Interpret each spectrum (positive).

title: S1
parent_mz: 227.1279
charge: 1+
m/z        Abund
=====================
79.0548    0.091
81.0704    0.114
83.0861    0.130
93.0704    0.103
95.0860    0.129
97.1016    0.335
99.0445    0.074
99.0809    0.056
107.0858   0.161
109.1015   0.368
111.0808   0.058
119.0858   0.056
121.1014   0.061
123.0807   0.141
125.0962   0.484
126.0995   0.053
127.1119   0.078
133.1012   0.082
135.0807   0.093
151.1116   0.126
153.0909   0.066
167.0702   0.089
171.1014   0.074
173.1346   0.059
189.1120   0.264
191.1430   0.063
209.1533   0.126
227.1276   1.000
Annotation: Ion formula C12H19O4+; adduct and structure open. May be an in-source fragment. (p = 0.99). Retention time: 238 s.
Assigned peaks: 227.1276 = precursor; 189.1120 = C9H17O4+ (loss of C3H2); 171.1014 = C9H15O3+ (loss of C3H4O); 167.0702 = C9H11O3+ (loss of C3H8O); 153.0909 = C9H13O2+ (loss of C3H6O2); 151.1116 = C10H15O+ (loss of C2H4O3); 133.1012 = C10H13+ (loss of C2H6O4); 127.1119 = C8H15O+; 119.0858 = C9H11+; 111.0808 = C7H11O+; 109.1015 = C8H13+; 107.0858 = C8H11+; 99.0809 = C6H11O+; 99.0445 = C5H7O2+; 97.1016 = C7H13+; 95.0860 = C7H11+; 93.0704 = C7H9+; 83.0861 = C6H11+; 81.0704 = C6H9+; 79.0548 = C6H7+

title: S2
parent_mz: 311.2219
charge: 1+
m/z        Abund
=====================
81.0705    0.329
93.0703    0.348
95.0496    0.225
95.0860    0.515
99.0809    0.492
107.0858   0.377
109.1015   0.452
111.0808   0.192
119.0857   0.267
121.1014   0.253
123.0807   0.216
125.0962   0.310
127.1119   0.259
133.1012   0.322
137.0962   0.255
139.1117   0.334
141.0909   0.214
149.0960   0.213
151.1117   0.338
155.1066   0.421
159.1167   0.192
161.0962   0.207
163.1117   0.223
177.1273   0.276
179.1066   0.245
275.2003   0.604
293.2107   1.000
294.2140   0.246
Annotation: Ion formula C18H31O4+; adduct and structure open. (p = 1.00). Retention time: 254 s.
Assigned peaks: 293.2107 = C18H29O3+ (loss of H2O); 275.2003 = C18H27O2+ (loss of 2 H2O); 179.1066 = C11H15O2+; 177.1273 = C12H17O+; 163.1117 = C11H15O+; 161.0962 = C11H13O+; 159.1167 = C12H15+; 155.1066 = C9H15O2+; 151.1117 = C10H15O+; 141.0909 = C8H13O2+; 139.1117 = C9H15O+; 137.0962 = C9H13O+; 133.1012 = C10H13+; 127.1119 = C8H15O+; 119.0857 = C9H11+; 111.0808 = C7H11O+; 109.1015 = C8H13+; 107.0858 = C8H11+; 99.0809 = C6H11O+; 95.0860 = C7H11+; 95.0496 = C6H7O+; 93.0703 = C7H9+; 81.0705 = C6H9+

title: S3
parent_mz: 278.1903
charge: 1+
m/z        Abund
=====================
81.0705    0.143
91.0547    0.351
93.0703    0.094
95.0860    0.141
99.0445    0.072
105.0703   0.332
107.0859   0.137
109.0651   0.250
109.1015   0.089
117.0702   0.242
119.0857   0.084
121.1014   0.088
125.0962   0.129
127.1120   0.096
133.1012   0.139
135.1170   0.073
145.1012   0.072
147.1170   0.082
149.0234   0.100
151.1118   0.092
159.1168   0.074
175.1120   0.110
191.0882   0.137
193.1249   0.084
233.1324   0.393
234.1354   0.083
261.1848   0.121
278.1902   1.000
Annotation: Ion formula C20H24N+; adduct and structure open. (p = 1.00). Retention time: 249 s.
Assigned peaks: 278.1902 = precursor; 233.1324 = C18H17+ (loss of C2H7N); 159.1168 = C12H15+; 147.1170 = C11H15+; 145.1012 = C11H13+; 135.1170 = C10H15+; 133.1012 = C10H13+; 119.0857 = C9H11+; 117.0702 = C9H9+; 109.1015 = C8H13+; 107.0859 = C8H11+; 105.0703 = C8H9+; 95.0860 = C7H11+; 93.0703 = C7H9+; 91.0547 = C7H7+; 81.0705 = C6H9+

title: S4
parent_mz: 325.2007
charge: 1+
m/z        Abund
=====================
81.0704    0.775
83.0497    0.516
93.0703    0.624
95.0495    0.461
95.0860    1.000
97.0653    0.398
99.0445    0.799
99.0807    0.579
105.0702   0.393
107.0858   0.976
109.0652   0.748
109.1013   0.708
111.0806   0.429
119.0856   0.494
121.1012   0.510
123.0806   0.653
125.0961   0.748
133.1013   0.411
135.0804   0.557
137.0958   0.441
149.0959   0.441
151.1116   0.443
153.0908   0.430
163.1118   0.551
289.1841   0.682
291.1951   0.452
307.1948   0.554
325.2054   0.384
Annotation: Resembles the [M+H-H2O]+ spectrum of FA 18:3;O2 (m/z 293.2111); the precursor differs by +O2. Ion formula C18H29O5+. The formula is firmer than the structure. Retention time: 263 s.
Assigned peaks: 163.1118 = C11H15O+; 153.0908 = C9H13O2+; 151.1116 = C10H15O+; 137.0958 = C9H13O+; 133.1013 = C10H13+; 119.0856 = C9H11+; 111.0806 = C7H11O+; 109.1013 = C8H13+; 109.0652 = C7H9O+; 107.0858 = C8H11+; 105.0702 = C8H9+; 99.0445 = C5H7O2+; 97.0653 = C6H9O+; 95.0860 = C7H11+; 95.0495 = C6H7O+; 93.0703 = C7H9+; 83.0497 = C5H7O+; 81.0704 = C6H9+

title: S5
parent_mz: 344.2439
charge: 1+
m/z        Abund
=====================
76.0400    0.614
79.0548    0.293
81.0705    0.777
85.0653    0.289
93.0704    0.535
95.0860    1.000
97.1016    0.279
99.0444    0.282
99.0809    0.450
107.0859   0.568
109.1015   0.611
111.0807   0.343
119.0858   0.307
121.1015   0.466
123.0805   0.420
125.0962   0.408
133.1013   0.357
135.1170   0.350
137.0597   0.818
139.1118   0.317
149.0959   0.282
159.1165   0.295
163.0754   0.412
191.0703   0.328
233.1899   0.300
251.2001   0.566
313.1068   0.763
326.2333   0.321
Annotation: Tentative composition C18H34NO5+. (p = 0.56). Retention time: 237 s.
Chance of each structure for C18H33NO5 [M+H]+: 0.11 O=C(O)CNC(=O)CCCCCCCCC(=O)CCCCCCO (in silico); 0.89 none of these
Assigned peaks: 326.2333 = C18H32NO4+ (loss of H2O); 251.2001 = C16H27O2+ (loss of C2H7NO3); 233.1899 = C16H25O+; 163.0754 = C10H11O2+; 159.1165 = C12H15+; 139.1118 = C9H15O+; 137.0597 = C8H9O2+; 135.1170 = C10H15+; 133.1013 = C10H13+; 119.0858 = C9H11+; 111.0807 = C7H11O+; 109.1015 = C8H13+; 107.0859 = C8H11+; 99.0809 = C6H11O+; 99.0444 = C5H7O2+; 97.1016 = C7H13+; 95.0860 = C7H11+; 93.0704 = C7H9+; 85.0653 = C5H9O+; 81.0705 = C6H9+; 79.0548 = C6H7+; 76.0400 = C2H6NO2+

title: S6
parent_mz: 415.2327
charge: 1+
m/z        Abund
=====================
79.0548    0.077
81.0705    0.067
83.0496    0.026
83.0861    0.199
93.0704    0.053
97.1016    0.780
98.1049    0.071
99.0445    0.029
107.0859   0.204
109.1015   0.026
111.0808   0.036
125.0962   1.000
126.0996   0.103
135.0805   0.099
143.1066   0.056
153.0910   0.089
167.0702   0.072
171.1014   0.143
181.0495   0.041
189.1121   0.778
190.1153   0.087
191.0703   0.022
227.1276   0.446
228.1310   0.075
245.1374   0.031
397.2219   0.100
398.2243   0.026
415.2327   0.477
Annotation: Ion formula C21H35O8+; adduct and structure open. (p = 0.94). Retention time: 243 s.
Assigned peaks: 415.2327 = precursor; 397.2219 = C21H33O7+ (loss of H2O); 227.1276 = C12H19O4+; 189.1121 = C9H17O4+; 181.0495 = C9H9O4+; 171.1014 = C9H15O3+; 167.0702 = C9H11O3+; 153.0910 = C9H13O2+; 143.1066 = C8H15O2+; 107.0859 = C8H11+; 97.1016 = C7H13+; 93.0704 = C7H9+; 83.0861 = C6H11+; 81.0705 = C6H9+; 79.0548 = C6H7+

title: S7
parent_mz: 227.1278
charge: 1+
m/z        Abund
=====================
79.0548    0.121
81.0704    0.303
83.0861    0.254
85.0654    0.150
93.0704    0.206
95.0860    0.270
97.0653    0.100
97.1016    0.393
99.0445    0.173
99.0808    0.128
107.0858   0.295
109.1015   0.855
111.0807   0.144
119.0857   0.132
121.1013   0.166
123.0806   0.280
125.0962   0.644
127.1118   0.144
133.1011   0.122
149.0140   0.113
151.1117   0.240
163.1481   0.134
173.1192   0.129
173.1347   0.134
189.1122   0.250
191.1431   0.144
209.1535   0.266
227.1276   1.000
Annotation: Ion formula C12H19O4+; adduct and structure open. (p = 0.99). Retention time: 261 s.
Assigned peaks: 227.1276 = precursor; 189.1122 = C9H17O4+ (loss of C3H2); 151.1117 = C10H15O+ (loss of C2H4O3); 133.1011 = C10H13+ (loss of C2H6O4); 127.1118 = C8H15O+; 119.0857 = C9H11+; 111.0807 = C7H11O+; 109.1015 = C8H13+; 107.0858 = C8H11+; 99.0808 = C6H11O+; 99.0445 = C5H7O2+; 97.1016 = C7H13+; 97.0653 = C6H9O+; 95.0860 = C7H11+; 93.0704 = C7H9+; 85.0654 = C5H9O+; 83.0861 = C6H11+; 81.0704 = C6H9+; 79.0548 = C6H7+

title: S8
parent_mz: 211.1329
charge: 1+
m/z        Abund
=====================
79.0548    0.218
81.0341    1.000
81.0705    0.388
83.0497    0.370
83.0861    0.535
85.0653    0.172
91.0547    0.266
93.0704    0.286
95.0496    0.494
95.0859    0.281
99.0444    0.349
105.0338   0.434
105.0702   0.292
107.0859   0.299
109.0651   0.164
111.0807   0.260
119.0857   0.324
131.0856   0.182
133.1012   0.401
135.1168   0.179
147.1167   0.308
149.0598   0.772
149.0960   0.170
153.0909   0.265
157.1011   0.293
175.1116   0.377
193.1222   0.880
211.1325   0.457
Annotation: Likely formula C12H18O3 ([M+H]+, ion C12H19O3+). (p = 0.94). Retention time: 249 s.
Assigned peaks: 211.1325 = precursor; 193.1222 = C12H17O2+ (loss of H2O); 175.1116 = C12H15O+ (loss of 2 H2O); 157.1011 = C12H13+ (loss of 3 H2O); 153.0909 = C9H13O2+ (loss of C3H6O); 149.0598 = C9H9O2+ (loss of C3H10O); 147.1167 = C11H15+ (loss of CH2O2 + H2O); 135.1168 = C10H15+ (loss of C2H4O3); 133.1012 = C10H13+ (loss of C2H6O3); 131.0856 = C10H11+ (loss of C2H8O3); 119.0857 = C9H11+ (loss of C3H8O3); 111.0807 = C7H11O+; 109.0651 = C7H9O+; 107.0859 = C8H11+; 105.0702 = C8H9+; 105.0338 = C7H5O+; 99.0444 = C5H7O2+; 95.0859 = C7H11+; 95.0496 = C6H7O+; 93.0704 = C7H9+; 91.0547 = C7H7+; 85.0653 = C5H9O+; 83.0861 = C6H11+; 83.0497 = C5H7O+; 81.0705 = C6H9+; 81.0341 = C5H5O+; 79.0548 = C6H7+

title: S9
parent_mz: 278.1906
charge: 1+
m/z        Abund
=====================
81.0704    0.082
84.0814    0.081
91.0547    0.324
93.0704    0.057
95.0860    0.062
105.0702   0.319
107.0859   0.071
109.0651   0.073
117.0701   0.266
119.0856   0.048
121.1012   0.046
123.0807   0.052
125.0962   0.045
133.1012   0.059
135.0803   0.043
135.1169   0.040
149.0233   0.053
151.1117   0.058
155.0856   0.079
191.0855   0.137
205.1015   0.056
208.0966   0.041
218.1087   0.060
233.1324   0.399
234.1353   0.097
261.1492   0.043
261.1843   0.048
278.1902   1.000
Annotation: Tentative: Amitriptyline (C20H23N, [M+H]+), CN(C)CCC=C1c2ccccc2CCc2ccccc21, or a close isomer. Retention time: 239 s.
Assigned peaks: 278.1902 = precursor; 233.1324 = C18H17+ (loss of C2H7N); 218.1087 = C17H14+•; 205.1015 = C16H13+ (loss of C4H11N); 191.0855 = C15H11+ (loss of C5H13N); 155.0856 = C12H11+; 117.0701 = C9H9+; 105.0702 = C8H9+; 91.0547 = C7H7+; 84.0814 = C5H10N+

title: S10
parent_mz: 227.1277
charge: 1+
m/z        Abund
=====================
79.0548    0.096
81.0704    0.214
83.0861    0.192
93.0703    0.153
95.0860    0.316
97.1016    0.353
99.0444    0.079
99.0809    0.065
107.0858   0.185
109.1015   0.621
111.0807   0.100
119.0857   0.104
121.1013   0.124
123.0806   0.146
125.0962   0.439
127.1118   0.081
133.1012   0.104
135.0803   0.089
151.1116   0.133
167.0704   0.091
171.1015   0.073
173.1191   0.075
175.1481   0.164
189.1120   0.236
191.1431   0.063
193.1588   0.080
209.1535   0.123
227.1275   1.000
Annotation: Ion formula C12H19O4+; adduct and structure open. May be an in-source fragment. (p = 0.99). Retention time: 244 s.
Assigned peaks: 227.1275 = precursor; 189.1120 = C9H17O4+ (loss of C3H2); 171.1015 = C9H15O3+ (loss of C3H4O); 167.0704 = C9H11O3+ (loss of C3H8O); 151.1116 = C10H15O+ (loss of C2H4O3); 133.1012 = C10H13+ (loss of C2H6O4); 127.1118 = C8H15O+; 119.0857 = C9H11+; 111.0807 = C7H11O+; 109.1015 = C8H13+; 107.0858 = C8H11+; 99.0809 = C6H11O+; 99.0444 = C5H7O2+; 97.1016 = C7H13+; 95.0860 = C7H11+; 93.0703 = C7H9+; 83.0861 = C6H11+; 81.0704 = C6H9+; 79.0548 = C6H7+

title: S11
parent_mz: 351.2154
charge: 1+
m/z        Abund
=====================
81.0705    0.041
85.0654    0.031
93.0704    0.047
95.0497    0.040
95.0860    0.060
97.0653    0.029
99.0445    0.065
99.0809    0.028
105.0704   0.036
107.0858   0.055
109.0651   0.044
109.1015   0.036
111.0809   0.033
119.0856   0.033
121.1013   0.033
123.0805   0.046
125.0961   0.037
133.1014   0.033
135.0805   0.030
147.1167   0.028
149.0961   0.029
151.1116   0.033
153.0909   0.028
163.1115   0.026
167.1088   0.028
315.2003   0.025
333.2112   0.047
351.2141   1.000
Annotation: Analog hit: FA 18:3;O2 | [M+H-H2O]+ | delta +58.0055 | +C2H2O2. That gives C20H31O5+. Treat the relationship as a lead only. Retention time: 246 s.
Assigned peaks: 351.2141 = precursor; 163.1115 = C11H15O+; 153.0909 = C9H13O2+; 151.1116 = C10H15O+; 147.1167 = C11H15+; 133.1014 = C10H13+; 119.0856 = C9H11+; 111.0809 = C7H11O+; 109.1015 = C8H13+; 109.0651 = C7H9O+; 107.0858 = C8H11+; 105.0704 = C8H9+; 97.0653 = C6H9O+; 95.0860 = C7H11+; 95.0497 = C6H7O+; 93.0704 = C7H9+; 85.0654 = C5H9O+; 81.0705 = C6H9+

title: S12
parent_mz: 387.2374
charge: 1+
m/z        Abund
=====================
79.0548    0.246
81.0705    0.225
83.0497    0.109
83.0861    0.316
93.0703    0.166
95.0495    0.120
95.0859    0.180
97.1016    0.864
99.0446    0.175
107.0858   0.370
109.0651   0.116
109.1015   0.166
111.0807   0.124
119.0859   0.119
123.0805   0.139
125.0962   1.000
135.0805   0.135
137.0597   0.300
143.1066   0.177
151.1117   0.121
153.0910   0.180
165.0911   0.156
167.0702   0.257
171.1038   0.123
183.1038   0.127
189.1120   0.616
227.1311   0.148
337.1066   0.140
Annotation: Ion formula C20H35O7+; adduct and structure open. (p = 0.97). Retention time: 234 s.
Assigned peaks: 189.1120 = C9H17O4+; 167.0702 = C9H11O3+; 165.0911 = C10H13O2+; 153.0910 = C9H13O2+; 151.1117 = C10H15O+; 143.1066 = C8H15O2+; 137.0597 = C8H9O2+; 119.0859 = C9H11+; 111.0807 = C7H11O+; 109.1015 = C8H13+; 109.0651 = C7H9O+; 107.0858 = C8H11+; 99.0446 = C5H7O2+; 97.1016 = C7H13+; 95.0859 = C7H11+; 95.0495 = C6H7O+; 93.0703 = C7H9+; 83.0861 = C6H11+; 83.0497 = C5H7O+; 81.0705 = C6H9+; 79.0548 = C6H7+

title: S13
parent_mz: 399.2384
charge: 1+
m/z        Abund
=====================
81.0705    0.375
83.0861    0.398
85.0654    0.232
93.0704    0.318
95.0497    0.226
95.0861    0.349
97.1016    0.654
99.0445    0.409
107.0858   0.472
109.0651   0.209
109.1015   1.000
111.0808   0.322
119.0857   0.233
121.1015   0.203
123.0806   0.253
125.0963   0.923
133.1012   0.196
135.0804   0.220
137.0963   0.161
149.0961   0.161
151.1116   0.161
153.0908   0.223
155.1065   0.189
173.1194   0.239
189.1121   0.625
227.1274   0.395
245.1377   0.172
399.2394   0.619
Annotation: Ion formula C21H35O7+; adduct and structure open. (p = 0.94). Retention time: 250 s.
Assigned peaks: 399.2394 = precursor; 245.1377 = C12H21O5+; 227.1274 = C12H19O4+; 189.1121 = C9H17O4+; 155.1065 = C9H15O2+; 153.0908 = C9H13O2+; 151.1116 = C10H15O+; 137.0963 = C9H13O+; 133.1012 = C10H13+; 119.0857 = C9H11+; 111.0808 = C7H11O+; 109.1015 = C8H13+; 109.0651 = C7H9O+; 107.0858 = C8H11+; 99.0445 = C5H7O2+; 97.1016 = C7H13+; 95.0861 = C7H11+; 95.0497 = C6H7O+; 93.0704 = C7H9+; 85.0654 = C5H9O+; 83.0861 = C6H11+; 81.0705 = C6H9+

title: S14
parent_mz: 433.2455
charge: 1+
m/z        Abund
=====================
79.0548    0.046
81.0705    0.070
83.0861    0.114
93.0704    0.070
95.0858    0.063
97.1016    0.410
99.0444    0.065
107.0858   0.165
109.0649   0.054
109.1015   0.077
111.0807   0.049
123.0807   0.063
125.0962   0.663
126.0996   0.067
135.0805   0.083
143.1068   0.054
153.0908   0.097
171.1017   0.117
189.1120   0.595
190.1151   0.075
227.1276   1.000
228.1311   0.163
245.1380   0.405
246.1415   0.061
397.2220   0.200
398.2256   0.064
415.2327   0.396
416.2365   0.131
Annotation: Tentative composition C21H37O9+. Retention time: 245 s.
Assigned peaks: 415.2327 = C21H35O8+ (loss of H2O); 397.2220 = C21H33O7+ (loss of 2 H2O); 245.1380 = C12H21O5+; 227.1276 = C12H19O4+; 189.1120 = C9H17O4+; 171.1017 = C9H15O3+; 153.0908 = C9H13O2+; 143.1068 = C8H15O2+; 111.0807 = C7H11O+; 109.1015 = C8H13+; 109.0649 = C7H9O+; 107.0858 = C8H11+; 99.0444 = C5H7O2+; 97.1016 = C7H13+; 95.0858 = C7H11+; 93.0704 = C7H9+; 83.0861 = C6H11+; 81.0705 = C6H9+; 79.0548 = C6H7+

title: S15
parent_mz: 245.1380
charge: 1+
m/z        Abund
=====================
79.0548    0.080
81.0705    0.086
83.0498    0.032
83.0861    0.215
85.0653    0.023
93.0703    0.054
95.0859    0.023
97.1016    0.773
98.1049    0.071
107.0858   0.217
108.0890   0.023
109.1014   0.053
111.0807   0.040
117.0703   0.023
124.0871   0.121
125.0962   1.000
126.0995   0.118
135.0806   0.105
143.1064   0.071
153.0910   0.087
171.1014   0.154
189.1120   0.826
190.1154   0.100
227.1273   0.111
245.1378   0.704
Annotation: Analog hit: Diethyl 2-methyl-3-oxosuccinate | CCOC(=O)C(=O)C(C)C(=O)OCC | [M+H]+ | delta +42.0470 | +C3H6. That gives C12H20O5 ([M+H]+). Treat the relationship as a lead only. Retention time: 238 s.
Assigned peaks: 245.1378 = precursor; 189.1120 = C9H17O4+ (loss of C3H4O); 171.1014 = C9H15O3+ (loss of C3H6O2); 153.0910 = C9H13O2+ (loss of C3H8O3); 111.0807 = C7H11O+; 109.1014 = C8H13+; 107.0858 = C8H11+; 97.1016 = C7H13+; 93.0703 = C7H9+; 83.0861 = C6H11+; 81.0705 = C6H9+; 79.0548 = C6H7+

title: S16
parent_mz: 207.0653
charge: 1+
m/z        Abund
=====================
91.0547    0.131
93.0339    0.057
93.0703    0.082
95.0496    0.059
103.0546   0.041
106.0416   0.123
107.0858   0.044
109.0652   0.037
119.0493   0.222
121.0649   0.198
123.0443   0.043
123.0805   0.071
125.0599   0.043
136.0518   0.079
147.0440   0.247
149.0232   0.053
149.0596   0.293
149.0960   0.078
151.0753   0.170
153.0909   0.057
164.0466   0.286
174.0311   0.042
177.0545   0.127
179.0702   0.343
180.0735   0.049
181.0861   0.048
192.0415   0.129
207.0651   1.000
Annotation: Ion formula C11H11O4+; adduct and structure open. (p = 1.00). Retention time: 238 s.
Assigned peaks: 207.0651 = precursor; 192.0415 = C10H8O4+•; 179.0702 = C10H11O3+ (loss of CO); 177.0545 = C10H9O3+ (loss of CH2O); 174.0311 = C10H6O3+•; 164.0466 = C9H8O3+•; 151.0753 = C9H11O2+ (loss of C2O2); 149.0596 = C9H9O2+ (loss of C2H2O2); 149.0232 = C8H5O3+ (loss of C3H6O); 147.0440 = C9H7O2+ (loss of C2H4O2); 136.0518 = C8H8O2+•; 125.0599 = C7H9O2+ (loss of C4H2O2); 123.0443 = C7H7O2+ (loss of C4H4O2); 121.0649 = C8H9O+ (loss of C3H2O3); 119.0493 = C8H7O+ (loss of C3H4O3); 109.0652 = C7H9O+ (loss of C4H2O3); 107.0858 = C8H11+ (loss of C3O4); 106.0416 = C7H6O+•; 103.0546 = C8H7+; 95.0496 = C6H7O+; 93.0703 = C7H9+; 93.0339 = C6H5O+; 91.0547 = C7H7+

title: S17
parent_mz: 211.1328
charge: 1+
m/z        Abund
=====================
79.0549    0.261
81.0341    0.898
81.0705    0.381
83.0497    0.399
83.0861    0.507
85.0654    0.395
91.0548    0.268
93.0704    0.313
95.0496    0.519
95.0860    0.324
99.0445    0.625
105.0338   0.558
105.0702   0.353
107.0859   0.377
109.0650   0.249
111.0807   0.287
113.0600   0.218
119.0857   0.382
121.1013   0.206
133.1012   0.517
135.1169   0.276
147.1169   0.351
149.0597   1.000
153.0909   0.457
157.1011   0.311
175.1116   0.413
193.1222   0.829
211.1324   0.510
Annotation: Likely formula C12H18O3 ([M+H]+, ion C12H19O3+). (p = 0.94). Retention time: 244 s.
Assigned peaks: 211.1324 = precursor; 193.1222 = C12H17O2+ (loss of H2O); 175.1116 = C12H15O+ (loss of 2 H2O); 157.1011 = C12H13+ (loss of 3 H2O); 153.0909 = C9H13O2+ (loss of C3H6O); 149.0597 = C9H9O2+ (loss of C3H10O); 147.1169 = C11H15+ (loss of CH2O2 + H2O); 135.1169 = C10H15+ (loss of C2H4O3); 133.1012 = C10H13+ (loss of C2H6O3); 119.0857 = C9H11+ (loss of C3H8O3); 113.0600 = C6H9O2+ (loss of C6H10O); 111.0807 = C7H11O+; 109.0650 = C7H9O+; 107.0859 = C8H11+; 105.0702 = C8H9+; 105.0338 = C7H5O+; 99.0445 = C5H7O2+; 95.0860 = C7H11+; 95.0496 = C6H7O+; 93.0704 = C7H9+; 91.0548 = C7H7+; 85.0654 = C5H9O+; 83.0861 = C6H11+; 83.0497 = C5H7O+; 81.0705 = C6H9+; 81.0341 = C5H5O+; 79.0549 = C6H7+

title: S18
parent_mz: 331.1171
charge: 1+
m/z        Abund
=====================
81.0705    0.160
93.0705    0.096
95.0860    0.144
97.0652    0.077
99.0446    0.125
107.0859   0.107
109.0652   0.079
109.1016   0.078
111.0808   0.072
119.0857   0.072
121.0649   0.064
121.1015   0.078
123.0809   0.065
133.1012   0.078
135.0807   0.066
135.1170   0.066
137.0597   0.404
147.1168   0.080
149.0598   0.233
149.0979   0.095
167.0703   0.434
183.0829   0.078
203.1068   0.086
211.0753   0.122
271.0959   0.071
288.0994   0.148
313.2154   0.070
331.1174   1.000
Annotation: Likely formula C18H18O6 ([M+H]+, ion C18H19O6+). (p = 0.80). Retention time: 242 s.
Assigned peaks: 331.1174 = precursor; 288.0994 = C16H16O5+•; 271.0959 = C16H15O4+ (loss of C2H4O2); 211.0753 = C14H11O2+; 203.1068 = C13H15O2+; 167.0703 = C9H11O3+; 149.0598 = C9H9O2+; 147.1168 = C11H15+; 137.0597 = C8H9O2+; 135.1170 = C10H15+; 133.1012 = C10H13+; 121.0649 = C8H9O+; 119.0857 = C9H11+; 111.0808 = C7H11O+; 109.1016 = C8H13+; 109.0652 = C7H9O+; 107.0859 = C8H11+; 99.0446 = C5H7O2+; 97.0652 = C6H9O+; 95.0860 = C7H11+; 93.0705 = C7H9+; 81.0705 = C6H9+

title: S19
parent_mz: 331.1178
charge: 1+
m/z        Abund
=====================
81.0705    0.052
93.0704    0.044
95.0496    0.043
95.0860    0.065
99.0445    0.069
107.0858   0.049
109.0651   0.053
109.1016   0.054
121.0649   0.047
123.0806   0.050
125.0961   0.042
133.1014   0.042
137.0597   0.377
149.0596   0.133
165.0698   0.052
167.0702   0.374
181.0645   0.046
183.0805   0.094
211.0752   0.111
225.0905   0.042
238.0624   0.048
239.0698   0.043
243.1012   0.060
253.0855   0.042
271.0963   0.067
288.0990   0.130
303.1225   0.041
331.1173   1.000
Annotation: Likely formula C18H18O6 ([M+H]+, ion C18H19O6+). (p = 0.82). Retention time: 236 s.
Assigned peaks: 331.1173 = precursor; 303.1225 = C17H19O5+ (loss of CO); 288.0990 = C16H16O5+•; 271.0963 = C16H15O4+ (loss of C2H4O2); 253.0855 = C16H13O3+ (loss of C2H6O3); 243.1012 = C15H15O3+ (loss of C3H4O3); 239.0698 = C15H11O3+ (loss of C3H8O3); 238.0624 = C15H10O3+•; 225.0905 = C15H13O2+; 211.0752 = C14H11O2+; 183.0805 = C13H11O+; 181.0645 = C13H9O+; 167.0702 = C9H11O3+; 165.0698 = C13H9+; 149.0596 = C9H9O2+; 137.0597 = C8H9O2+; 133.1014 = C10H13+; 121.0649 = C8H9O+; 109.1016 = C8H13+; 109.0651 = C7H9O+; 107.0858 = C8H11+; 99.0445 = C5H7O2+; 95.0860 = C7H11+; 95.0496 = C6H7O+; 93.0704 = C7H9+; 81.0705 = C6H9+

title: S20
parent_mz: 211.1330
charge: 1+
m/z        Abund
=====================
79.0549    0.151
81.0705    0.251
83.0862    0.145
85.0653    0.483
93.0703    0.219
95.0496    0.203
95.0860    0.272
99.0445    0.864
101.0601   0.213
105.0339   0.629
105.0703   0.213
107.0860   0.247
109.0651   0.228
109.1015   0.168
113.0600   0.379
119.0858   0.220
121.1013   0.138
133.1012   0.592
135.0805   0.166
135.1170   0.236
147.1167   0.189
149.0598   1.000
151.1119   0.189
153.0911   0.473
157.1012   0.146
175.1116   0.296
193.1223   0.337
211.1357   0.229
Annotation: Ion formula C12H19O3+; adduct and structure open. (p = 1.00). Retention time: 262 s.
Assigned peaks: 193.1223 = C12H17O2+ (loss of H2O); 175.1116 = C12H15O+ (loss of 2 H2O); 157.1012 = C12H13+ (loss of 3 H2O); 153.0911 = C9H13O2+ (loss of C3H6O); 151.1119 = C10H15O+ (loss of C2H4O2); 149.0598 = C9H9O2+ (loss of C3H10O); 147.1167 = C11H15+ (loss of CH2O2 + H2O); 135.1170 = C10H15+ (loss of C2H4O3); 133.1012 = C10H13+ (loss of C2H6O3); 119.0858 = C9H11+ (loss of C3H8O3); 113.0600 = C6H9O2+ (loss of C6H10O); 109.1015 = C8H13+; 109.0651 = C7H9O+; 107.0860 = C8H11+; 105.0703 = C8H9+; 105.0339 = C7H5O+; 101.0601 = C5H9O2+; 99.0445 = C5H7O2+; 95.0860 = C7H11+; 95.0496 = C6H7O+; 93.0703 = C7H9+; 85.0653 = C5H9O+; 83.0862 = C6H11+; 81.0705 = C6H9+; 79.0549 = C6H7+

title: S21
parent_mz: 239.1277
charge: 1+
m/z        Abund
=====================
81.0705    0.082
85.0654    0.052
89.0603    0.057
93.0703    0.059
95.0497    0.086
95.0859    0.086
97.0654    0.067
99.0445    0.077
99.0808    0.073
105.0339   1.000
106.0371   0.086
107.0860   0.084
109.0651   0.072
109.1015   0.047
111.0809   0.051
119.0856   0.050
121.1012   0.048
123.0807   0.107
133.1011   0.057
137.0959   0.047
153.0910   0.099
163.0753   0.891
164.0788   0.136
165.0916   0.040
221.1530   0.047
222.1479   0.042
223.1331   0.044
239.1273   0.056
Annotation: Likely formula C13H18O4 ([M+H]+, ion C13H19O4+). (p = 0.96). Retention time: 235 s.
Assigned peaks: 239.1273 = precursor; 165.0916 = C10H13O2+ (loss of C3H6O2); 163.0753 = C10H11O2+ (loss of C3H8O2); 153.0910 = C9H13O2+ (loss of C4H6O2); 137.0959 = C9H13O+; 133.1011 = C10H13+; 119.0856 = C9H11+; 111.0809 = C7H11O+; 109.1015 = C8H13+; 109.0651 = C7H9O+; 107.0860 = C8H11+; 105.0339 = C7H5O+; 99.0808 = C6H11O+; 99.0445 = C5H7O2+; 97.0654 = C6H9O+; 95.0859 = C7H11+; 95.0497 = C6H7O+; 93.0703 = C7H9+; 89.0603 = C4H9O2+; 85.0654 = C5H9O+; 81.0705 = C6H9+

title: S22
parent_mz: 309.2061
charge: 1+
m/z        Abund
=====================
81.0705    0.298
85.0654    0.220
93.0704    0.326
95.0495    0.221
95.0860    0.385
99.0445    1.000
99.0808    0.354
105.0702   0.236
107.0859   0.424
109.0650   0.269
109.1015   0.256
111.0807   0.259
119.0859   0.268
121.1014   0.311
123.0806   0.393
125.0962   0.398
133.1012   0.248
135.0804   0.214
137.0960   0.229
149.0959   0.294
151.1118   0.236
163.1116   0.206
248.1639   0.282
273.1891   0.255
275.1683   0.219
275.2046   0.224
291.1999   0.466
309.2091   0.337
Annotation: Ion formula C18H29O4+; adduct and structure open. (p = 1.00). Retention time: 236 s.
Assigned peaks: 309.2091 = precursor; 163.1116 = C11H15O+; 151.1118 = C10H15O+; 137.0960 = C9H13O+; 133.1012 = C10H13+; 119.0859 = C9H11+; 111.0807 = C7H11O+; 109.1015 = C8H13+; 109.0650 = C7H9O+; 107.0859 = C8H11+; 105.0702 = C8H9+; 99.0808 = C6H11O+; 99.0445 = C5H7O2+; 95.0860 = C7H11+; 95.0495 = C6H7O+; 93.0704 = C7H9+; 85.0654 = C5H9O+; 81.0705 = C6H9+

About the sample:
Listed for the study as a whole: Homo sapiens, environmental samples
Mass spectrometer: Orbitrap (Q-Exactive)
Study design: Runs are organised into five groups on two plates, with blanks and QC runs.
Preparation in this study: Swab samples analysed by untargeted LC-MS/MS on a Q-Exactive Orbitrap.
Material: swab
